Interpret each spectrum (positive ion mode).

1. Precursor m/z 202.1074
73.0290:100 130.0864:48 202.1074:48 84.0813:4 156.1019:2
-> Ion formula C9H16NO4+; adduct and structure open. Class: Carboxylic acids and derivatives. Observed at 13.8 min.
Annotated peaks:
  73.0290: C3H5O2+
  130.0864: C6H12NO2+ (C3H4O2 lost)
  202.1074: C9H16NO4+ (precursor)

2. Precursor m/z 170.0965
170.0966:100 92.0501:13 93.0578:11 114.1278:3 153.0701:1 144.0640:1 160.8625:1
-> Ion formula C12H12N+; adduct and structure open. Class: Benzene and substituted derivatives. Observed at 13.7 min.
Annotated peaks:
  92.0501: C6H6N+ (C6H6 lost)
  93.0578: C6H7N+•
  153.0701: C12H9+ (NH3 lost)
  170.0966: C12H12N+ (precursor)

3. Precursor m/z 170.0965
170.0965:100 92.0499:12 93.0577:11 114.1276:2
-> Ion formula C12H12N+; adduct and structure open. Class: Benzene and substituted derivatives. Observed at 13.6 min.
Annotated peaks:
  92.0499: C6H6N+ (C6H6 lost)
  93.0577: C6H7N+•
  170.0965: C12H12N+ (precursor)

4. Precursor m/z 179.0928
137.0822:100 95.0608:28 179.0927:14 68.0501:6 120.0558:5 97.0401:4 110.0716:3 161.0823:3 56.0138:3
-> Ion formula C8H11N4O+; adduct and structure open. Observed at 14.1 min.
Annotated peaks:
  68.0501: C4H6N+
  95.0608: C5H7N2+ (C3H4N2O lost)
  120.0558: C6H6N3+ (C2H5NO lost)
  137.0822: C6H9N4+ (C2H2O lost)
  179.0927: C8H11N4O+ (precursor)

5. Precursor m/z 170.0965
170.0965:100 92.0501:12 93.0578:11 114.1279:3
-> Ion formula C12H12N+; adduct and structure open. Class: Benzene and substituted derivatives. Observed at 13.3 min.
Annotated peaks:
  92.0501: C6H6N+ (C6H6 lost)
  93.0578: C6H7N+•
  170.0965: C12H12N+ (precursor)

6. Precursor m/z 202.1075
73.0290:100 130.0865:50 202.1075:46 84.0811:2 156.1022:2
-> Ion formula C9H16NO4+; adduct and structure open. Class: Carboxylic acids and derivatives. Observed at 13.6 min.
Annotated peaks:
  73.0290: C3H5O2+
  130.0865: C6H12NO2+ (C3H4O2 lost)
  202.1075: C9H16NO4+ (precursor)

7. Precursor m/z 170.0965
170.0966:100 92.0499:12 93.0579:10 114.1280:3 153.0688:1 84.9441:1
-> Ion formula C12H12N+; adduct and structure open. Class: Benzene and substituted derivatives. Observed at 13.3 min.
Annotated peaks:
  92.0499: C6H6N+ (C6H6 lost)
  93.0579: C6H7N+•
  170.0966: C12H12N+ (precursor)

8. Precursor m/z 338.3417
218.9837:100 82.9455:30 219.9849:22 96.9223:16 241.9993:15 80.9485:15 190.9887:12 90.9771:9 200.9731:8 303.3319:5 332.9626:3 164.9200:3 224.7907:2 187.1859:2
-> Not annotated. Observed at 13.9 min.

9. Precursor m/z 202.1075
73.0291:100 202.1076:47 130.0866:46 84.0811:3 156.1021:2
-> Ion formula C9H16NO4+; adduct and structure open. Class: Carboxylic acids and derivatives. Observed at 13.3 min.
Annotated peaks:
  73.0291: C3H5O2+
  130.0866: C6H12NO2+ (C3H4O2 lost)
  202.1076: C9H16NO4+ (precursor)

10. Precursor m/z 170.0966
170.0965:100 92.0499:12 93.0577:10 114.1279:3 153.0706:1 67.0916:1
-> Ion formula C12H12N+; adduct and structure open. Class: Benzene and substituted derivatives. Observed at 13.8 min.
Annotated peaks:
  92.0499: C6H6N+ (C6H6 lost)
  93.0577: C6H7N+•
  153.0706: C12H9+ (NH3 lost)
  170.0965: C12H12N+ (precursor)

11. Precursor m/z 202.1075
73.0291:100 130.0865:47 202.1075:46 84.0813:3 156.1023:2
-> Ion formula C9H16NO4+; adduct and structure open. Class: Carboxylic acids and derivatives. Observed at 13.5 min.
Annotated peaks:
  73.0291: C3H5O2+
  130.0865: C6H12NO2+ (C3H4O2 lost)
  202.1075: C9H16NO4+ (precursor)

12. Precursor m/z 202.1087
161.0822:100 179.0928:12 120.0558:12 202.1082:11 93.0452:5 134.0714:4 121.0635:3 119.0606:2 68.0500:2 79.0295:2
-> Ion formula C10H12N5+; adduct and structure open. Observed at 14.1 min.
Annotated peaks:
  93.0452: C5H5N2+
  120.0558: C6H6N3+ (C4H6N2 lost)
  161.0822: C8H9N4+ (C2H3N lost)
  202.1082: C10H12N5+ (precursor)

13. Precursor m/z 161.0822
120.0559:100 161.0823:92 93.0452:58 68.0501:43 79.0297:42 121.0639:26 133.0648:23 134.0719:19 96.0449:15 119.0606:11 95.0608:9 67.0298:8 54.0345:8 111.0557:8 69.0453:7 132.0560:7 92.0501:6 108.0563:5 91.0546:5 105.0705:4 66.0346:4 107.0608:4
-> Ion formula C8H9N4+; adduct and structure open. Observed at 14.1 min.
Annotated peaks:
  54.0345: C3H4N+
  66.0346: C4H4N+ (C4H5N3 lost)
  67.0298: C3H3N2+ (C5H6N2 lost)
  68.0501: C4H6N+ (C4H3N3 lost)
  69.0453: C3H5N2+ (C5H4N2 lost)
  79.0297: C4H3N2+ (C4H6N2 lost)
  92.0501: C6H6N+ (C2H3N3 lost)
  93.0452: C5H5N2+ (C3H4N2 lost)
  95.0608: C5H7N2+ (C3H2N2 lost)
  108.0563: C5H6N3+ (C3H3N lost)
  119.0606: C7H7N2+ (CH2N2 lost)
  120.0559: C6H6N3+ (C2H3N lost)
  121.0639: C6H7N3+•
  132.0560: C7H6N3+ (CH3N lost)
  133.0648: C7H7N3+•
  134.0719: C7H8N3+ (HCN lost)
  161.0823: C8H9N4+ (precursor)

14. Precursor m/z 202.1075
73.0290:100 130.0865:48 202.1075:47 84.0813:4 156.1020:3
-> Ion formula C9H16NO4+; adduct and structure open. Class: Carboxylic acids and derivatives. Observed at 13.7 min.
Annotated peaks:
  73.0290: C3H5O2+
  130.0865: C6H12NO2+ (C3H4O2 lost)
  202.1075: C9H16NO4+ (precursor)

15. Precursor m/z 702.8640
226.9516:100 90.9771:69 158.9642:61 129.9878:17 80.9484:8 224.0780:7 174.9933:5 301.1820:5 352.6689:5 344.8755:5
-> Unassigned. Observed at 13.7 min.

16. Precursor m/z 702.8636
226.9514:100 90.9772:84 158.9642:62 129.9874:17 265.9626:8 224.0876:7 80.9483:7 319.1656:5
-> Unknown. Observed at 13.8 min.

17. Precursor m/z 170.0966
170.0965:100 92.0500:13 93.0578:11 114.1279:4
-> Ion formula C12H12N+; adduct and structure open. Class: Benzene and substituted derivatives. Observed at 13.6 min.
Annotated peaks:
  92.0500: C6H6N+ (C6H6 lost)
  93.0578: C6H7N+•
  170.0965: C12H12N+ (precursor)

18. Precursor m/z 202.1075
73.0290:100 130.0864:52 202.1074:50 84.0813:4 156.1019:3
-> Ion formula C9H16NO4+; adduct and structure open. Class: Carboxylic acids and derivatives. Observed at 13.4 min.
Annotated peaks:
  73.0290: C3H5O2+
  130.0864: C6H12NO2+ (C3H4O2 lost)
  202.1074: C9H16NO4+ (precursor)

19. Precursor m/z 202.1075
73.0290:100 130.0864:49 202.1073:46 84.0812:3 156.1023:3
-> Ion formula C9H16NO4+; adduct and structure open. Class: Carboxylic acids and derivatives. Observed at 13.8 min.
Annotated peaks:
  73.0290: C3H5O2+
  130.0864: C6H12NO2+ (C3H4O2 lost)
  202.1073: C9H16NO4+ (precursor)

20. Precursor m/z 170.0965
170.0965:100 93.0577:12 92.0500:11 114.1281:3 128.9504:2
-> Ion formula C12H12N+; adduct and structure open. Class: Benzene and substituted derivatives. Observed at 13.4 min.
Annotated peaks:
  92.0500: C6H6N+ (C6H6 lost)
  93.0577: C6H7N+•
  170.0965: C12H12N+ (precursor)

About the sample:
Acquired on: Q Exactive HF
Preparation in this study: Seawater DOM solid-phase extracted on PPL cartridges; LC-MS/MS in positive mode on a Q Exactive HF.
Method: LC-MS/MS positive mode, Q Exactive HF
Run type: pooled QC
Data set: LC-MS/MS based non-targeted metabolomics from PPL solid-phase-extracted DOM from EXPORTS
Keywords: DOM, LC-MS/MS
MassIVE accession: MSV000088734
